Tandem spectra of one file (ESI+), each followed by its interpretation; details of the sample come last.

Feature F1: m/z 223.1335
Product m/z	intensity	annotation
109.1012	100	C8H13+
67.0541	35	C5H7+
81.0698	26	C6H9+
55.0542	24	C4H7+
83.0491	19	C5H7O+
107.0855	16	C8H11+
79.0542	16	C6H7+
93.0699	15	C7H9+
95.0854	11	C7H11+
69.0698	11	C5H9+
91.0542	10	C7H7+
105.0698	10	C8H9+
97.0648	10	C6H9O+
207.1386	10
133.1013	8	C10H13+ (C3H6O3 lost)
109.0648	7	C7H9O+
71.0490	6	C4H7O+
119.0856	6	C9H11+
95.0491	6	C6H7O+
99.0439	4	C5H7O2+
Result: Likely formula C13H18O3 ([M+H]+, ion C13H19O3+). Estimated probability 0.73. Elutes at 274 s.

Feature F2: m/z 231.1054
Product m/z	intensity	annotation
93.0697	100	C7H9+
79.0541	92	C6H7+
61.0105	79	C2H5S+
107.0854	50	C8H11+
67.0541	49	C5H7+
81.0697	46	C6H9+
95.0853	42	C7H11+
119.0857	36	C9H11+
91.0541	36	C7H7+
109.1010	30	C8H13+
83.0490	29	C5H7O+
55.0541	27	C4H7+
231.1056	26	precursor
183.1021	24	C10H15O3+ (CH4S lost)
69.0698	19	C5H9+
121.0649	17	C8H9O+
105.0699	13	C8H9+
95.0494	11	C6H7O+
135.0808	10	C9H11O+ (C2H8O2S lost)
75.0261	8	C3H7S+
109.0645	7	C7H9O+
213.0531	7
165.0911	6	C10H13O2+ (CH6OS lost)
57.0332	6	C3H5O+
137.0959	6	C9H13O+ (C2H6O2S lost)
221.8362	6
136.1120	6
97.0648	5	C6H9O+
Result: Composition C11H19O3S+; not identified further. Estimated probability 0.94. Elutes at 277 s.

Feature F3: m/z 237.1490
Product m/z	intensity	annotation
121.1011	100	C9H13+
93.0698	39	C7H9+
95.0854	11	C7H11+
219.1382	10	C14H19O2+ (H2O lost)
79.0541	8	C6H7+
91.0541	6	C7H7+
81.0698	6	C6H9+
105.0698	6	C8H9+
109.1011	4	C8H13+
119.0855	4	C9H11+
Result: Composition C14H21O3+; not identified further. Estimated probability 1.00. Elutes at 279 s.

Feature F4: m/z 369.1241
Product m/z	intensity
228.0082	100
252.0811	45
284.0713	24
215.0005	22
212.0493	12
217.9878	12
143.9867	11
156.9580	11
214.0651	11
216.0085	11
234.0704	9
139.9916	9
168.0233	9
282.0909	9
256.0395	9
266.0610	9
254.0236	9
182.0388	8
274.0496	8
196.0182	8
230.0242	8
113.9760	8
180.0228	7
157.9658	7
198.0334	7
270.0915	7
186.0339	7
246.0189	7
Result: Unassigned. Elutes at 275 s.

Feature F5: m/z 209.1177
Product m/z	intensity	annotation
93.0698	100	C7H9+
95.0854	61	C7H11+
105.0699	54	C8H9+
119.0856	45	C9H11+ (C3H6O3 lost)
107.0855	43	C8H11+
79.0541	42	C6H7+
91.0542	41	C7H7+
121.1012	41	C9H13+ (C3H4O3 lost)
81.0698	33	C6H9+
55.0542	28	C4H7+
145.1014	21	C11H13+ (CH2O2 + H2O lost)
67.0541	21	C5H7+
95.0490	14	C6H7O+
69.0698	12	C5H9+
109.0648	11	C7H9O+
147.1170	11	C11H15+ (CH2O3 lost)
117.0700	10	C9H9+ (C3H8O3 lost)
111.0804	10	C7H11O+ (C5H6O2 lost)
71.0490	9	C4H7O+
153.0547	8	C8H9O3+ (C4H8 lost)
209.1177	8	precursor
133.1012	8	C10H13+ (C2H4O3 lost)
135.1170	7	C10H15+ (C2H2O3 lost)
83.0490	7	C5H7O+
55.0178	6	C3H3O+
53.0385	5	C4H5+
99.0440	4	C5H7O2+
Result: Composition C12H17O3+; not identified further. Estimated probability 0.99. Elutes at 272 s.

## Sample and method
Sample origin: Streptomyces coelicolor
Instrument: Orbitrap ID-X
Preparation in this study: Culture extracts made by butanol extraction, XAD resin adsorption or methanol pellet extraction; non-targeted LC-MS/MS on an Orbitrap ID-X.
Extract: ethyl acetate
Method: Orbitrap ID-X LC-MS/MS
Data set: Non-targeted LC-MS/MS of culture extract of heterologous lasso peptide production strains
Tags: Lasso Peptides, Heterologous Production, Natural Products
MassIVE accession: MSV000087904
